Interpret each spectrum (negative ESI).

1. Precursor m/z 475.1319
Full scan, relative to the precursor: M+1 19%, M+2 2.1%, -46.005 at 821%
strong (>30%): 135.031 [C5H3N4O-]
medium (5-30%): 429.126 [C16H21N4O10- (loss of CH2O2)]
weak (<5%): 92.025
Identity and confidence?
Composition C17H23N4O12-; not identified further. Likely class: Purine nucleosides. RT 4.2 min. CE 35.

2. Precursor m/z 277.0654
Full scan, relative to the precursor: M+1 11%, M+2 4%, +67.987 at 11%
strong (>30%): 199.087 [C12H11N2O- (loss of CH2O2S)]
medium (5-30%): 131.038 157.053 [C10H7NO-•]
weak (<5%): 113.840 133.088 144.046 [C9H6NO-] 158.060 [C10H8NO-] 172.077 [C11H10NO-] 224.790 273.322
Identity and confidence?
C13H13N2O3S-; most likely C13H14N2O3S as [M-H]-. No structure assigned. RT 5.5 min. CE 35.
Chance of each structure for C13H14N2O3S [M-H]-: O=C(O)C1CSC(Cc2c[nH]c3ccc(O)cc23)N1 (0.18); not listed (0.82)

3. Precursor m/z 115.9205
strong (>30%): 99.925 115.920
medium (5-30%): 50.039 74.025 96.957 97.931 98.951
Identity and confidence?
Unknown. RT 4.6 min. CE 35.

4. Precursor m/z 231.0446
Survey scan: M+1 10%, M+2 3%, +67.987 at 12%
strong (>30%): 74.024 [C2H4NO2-] 100.004 [C3H2NO3-] 123.056 [C6H7N2O-] 185.057 [C7H9N2O4- (loss of CH2S)]
medium (5-30%): 84.045 [C4H6NO-] 140.960 153.067 [C7H9N2O2- (loss of CH2O2S)] 156.955 167.046 [C7H7N2O3- (loss of CH4OS)] 184.950
weak (<5%): 54.027 57.009 76.082 82.030 85.015 109.041 113.064 141.067 151.040 183.041 197.057 [C8H9N2O4- (loss of H2S)]
Best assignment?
C8H11N2O4S-; most likely C8H12N2O4S as [M-H]-. No structure assigned. Likely class: Carboxylic acids and derivatives. RT 4.2 min. CE 35.
Chance of each structure for C8H12N2O4S [M-H]-: 2-[(3-acetyl-1,3-thiazolidine-4-carbonyl)amino]acetic acid, CC(=O)N1CSCC1C(=O)NCC(=O)O (0.47); O=C(O)CNC(=O)CC(=O)C1CSCN1 (in silico) (0.05); not listed (0.48)

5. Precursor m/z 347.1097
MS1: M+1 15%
strong (>30%): 59.014 [C2H3O2-] 103.040 [C4H7O3-] 243.062 [C9H11N2O6-]
medium (5-30%): 78.959 102.957 110.024 [C5H4NO2-] 111.020 [C4H3N2O2-] 200.056 [C8H10NO5-]
weak (<5%): 55.005 82.030 [C4H4NO-] 96.970 131.132 237.123
What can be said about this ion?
Formula C13H20N2O9 ([M-H]-), rings plus double bonds: 5. No structure assigned. RT 2.5 min. CE 35.

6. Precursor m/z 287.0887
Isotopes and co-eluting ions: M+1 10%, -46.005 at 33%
strong (>30%): 89.024 [C3H5O3-] 120.843 241.083 [C10H13N2O5- (loss of CH2O2)] 266.909
Identity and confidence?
Composition C11H15N2O7-; not identified further. RT 4.6 min. CE 35.

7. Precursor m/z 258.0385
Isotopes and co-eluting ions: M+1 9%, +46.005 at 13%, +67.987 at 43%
strong (>30%): 147.032 [C8H5NO2-•] 190.051 [C10H8NO3- (loss of CHNaO2)]
medium (5-30%): 67.991 102.949 134.954 142.051 146.025 146.938 151.923 160.040 [C9H6NO2- (loss of C2H3NaO3)] 167.918
Which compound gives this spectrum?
C11H9NNaO5-; most likely C10H9NO3 as [M-H+HCOONa]-. No structure assigned. Another ion of the same compound would help confirm this. RT 5.8 min. CE 35.

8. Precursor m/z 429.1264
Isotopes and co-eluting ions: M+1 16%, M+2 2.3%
strong (>30%): 135.031 [C5H3N4O-]
medium (5-30%): 92.025 [C4H2N3-] 429.126 [C16H21N4O10- (precursor)]
Identity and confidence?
C16H21N4O10-; most likely C16H22N4O10 as [M-H]-. No structure assigned. Likely class: Purine nucleosides. RT 3.7 min. CE 35.
Chance of each structure for C16H22N4O10 [M-H]-: O=c1[nH]cnc2c1ncn2C1OC(CO)C(OC2OC(CO)C(O)C(O)C2O)C1O (0.10); not listed (0.90)

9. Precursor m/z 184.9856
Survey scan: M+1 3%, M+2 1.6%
strong (>30%): 78.959 [O3P-] 96.969 [H2O4P- (loss of C3H4O3)] 116.928
medium (5-30%): 99.925
weak (<5%): 184.986 [C3H6O7P- (precursor)]
What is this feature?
C3H6O7P-; most likely C3H7O7P as [M-H]-. No structure assigned. RT 2.8 min. CE 35.
Chance of each structure for C3H7O7P [M-H]-: 2-phosphoglyceric acid, O=C(O)C(CO)OP(=O)(O)O (0.34); 3-phosphoglyceric acid, O=C(O)C(O)COP(=O)(O)O (0.30); phosphono 2,3-dihydroxypropanoate, O=C(OP(=O)(O)O)C(O)CO (0.04); not listed (0.32)

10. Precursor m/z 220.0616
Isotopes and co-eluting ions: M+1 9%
strong (>30%): 160.040 [C9H6NO2- (loss of C2H4O2)]
medium (5-30%): 57.073 99.945 104.029 123.159 132.045 [C8H6NO- (loss of C3H4O3)] 159.033 [C9H5NO2-•] 188.035 [C10H6NO3- (loss of CH4O)] 190.102 202.843
What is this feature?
Composition C11H10NO4-; not identified further. RT 5.7 min. CE 35.

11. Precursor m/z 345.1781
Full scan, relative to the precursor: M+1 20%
strong (>30%): 73.040 [C2H5N2O-] 74.025 [C2H4NO2-] 78.959 301.151 [C12H21N4O5- (loss of C2H4O)]
medium (5-30%): 83.067 113.071 [C5H9N2O-] 200.140 [C9H18N3O2-]
What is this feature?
C14H25N4O6-; most likely C14H26N4O6 as [M-H]-. No structure assigned. Likely class: Polypeptides. RT 4.9 min. CE 35.

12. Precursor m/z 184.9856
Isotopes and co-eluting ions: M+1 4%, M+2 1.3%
strong (>30%): 78.959 [O3P-] 96.969 [H2O4P- (loss of C3H4O3)]
medium (5-30%): 73.029 [C3H5O2-] 116.928 117.019
weak (<5%): 99.925 110.985 141.092 156.895 184.985 [C3H6O7P- (precursor)]
What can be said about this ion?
C3H6O7P-; most likely C3H7O7P as [M-H]-. No structure assigned. RT 2.1 min. CE 35.
Chance of each structure for C3H7O7P [M-H]-: 2-phosphoglyceric acid, O=C(O)C(CO)OP(=O)(O)O (0.34); 3-phosphoglyceric acid, O=C(O)C(O)COP(=O)(O)O (0.30); phosphono 2,3-dihydroxypropanoate, O=C(OP(=O)(O)O)C(O)CO (0.04); not listed (0.32)

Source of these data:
Species: Homo sapiens
Acquired on: Thermo Fusion Tribrid Orbitrap
Preparation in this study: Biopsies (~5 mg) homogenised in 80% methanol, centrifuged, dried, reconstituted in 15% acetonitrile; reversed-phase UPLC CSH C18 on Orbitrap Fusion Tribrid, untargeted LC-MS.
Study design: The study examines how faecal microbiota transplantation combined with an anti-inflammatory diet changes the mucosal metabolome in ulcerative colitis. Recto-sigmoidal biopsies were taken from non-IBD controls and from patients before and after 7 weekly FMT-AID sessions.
Sample metadata: material: colon biopsy; treatment: none (non-IBD control); clinical group: non-IBD control; sample source: Biopsy
Data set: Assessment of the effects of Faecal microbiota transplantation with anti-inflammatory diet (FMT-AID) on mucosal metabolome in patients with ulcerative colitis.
